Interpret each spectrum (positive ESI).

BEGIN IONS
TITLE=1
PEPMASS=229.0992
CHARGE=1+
125.071 16 C6H9N2O+
126.073 4
153.100 7 C8H13N2O+
181.096 100 C9H13N2O2+
182.100 10
229.099 13 C10H17N2O2S+ precursor
END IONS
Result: Likely formula C10H16N2O2S ([M+H]+, ion C10H17N2O2S+). Estimated probability 0.94. Eluted at 159 s.
Chance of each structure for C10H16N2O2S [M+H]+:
  0.35 cyclo(methionylpropyl), CSCCC1NC(=O)C2CCCN2C1=O
  0.65 something else

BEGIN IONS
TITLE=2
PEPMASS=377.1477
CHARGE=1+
244.100 32
246.042 15
256.103 14
257.107 64 C18H13N2+
258.113 28
271.122 31 C19H15N2+
317.127 100 C20H17N2O2+
318.130 14
359.138 19 C22H19N2O3+
377.147 75 C22H21N2O4+ precursor
END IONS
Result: Likely formula C22H20N2O4 ([M+H]+, ion C22H21N2O4+). Likely class: Indoles and derivatives. Estimated probability 0.93. Eluted at 306 s.
Chance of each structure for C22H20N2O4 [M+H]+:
  0.11 O=C(O)CCc1c(-c2[nH]c3ccccc3c2CCC(=O)O)[nH]c2ccccc12 (in silico)
  0.89 something else

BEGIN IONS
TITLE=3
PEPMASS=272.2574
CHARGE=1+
100.075 7 C5H10NO+
254.247 100 C16H32NO+
255.250 16
272.258 74 C16H34NO2+ precursor
END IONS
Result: Likely formula C16H33NO2 ([M+H]+, ion C16H34NO2+). Estimated probability 0.97. Eluted at 436 s.

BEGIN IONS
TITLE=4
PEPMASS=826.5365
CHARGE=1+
127.039 19 C6H7O3+
142.027 14
152.068 17
184.072 29 C5H15NO4P+
225.020 18
286.069 45
439.133 23
523.476 14 C33H63O4+
604.516 21
826.539 100 C48H77NO8P+ precursor
END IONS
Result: [M+H]+ of PC 40:10, C48H76NO8P (rule-based lipid annotation). Eluted at 746 s.

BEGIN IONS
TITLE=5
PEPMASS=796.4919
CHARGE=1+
127.036 25
184.039 19 C11H6NO2+
184.074 37
217.107 19 C10H17O5+
268.056 23 C8H15NO7P+
286.068 25
604.536 18
793.560 49
794.565 30
796.491 100 C46H71NO8P+ precursor
END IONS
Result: phosphatidylcholine; PC 38:11; C46H70NO8P; [M+H]+. Eluted at 753 s.

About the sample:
Organism or sample type: Actinomyces meyeri
Acquired on: maXis
Preparation in this study: Biofilm ethyl acetate extraction, then acetonitrile/methanol; UHPLC Kinetex C18 with maXis qTOF, positive ESI, m/z 100-2000, data-dependent MS/MS.
Material: biofilm extract
Dataset: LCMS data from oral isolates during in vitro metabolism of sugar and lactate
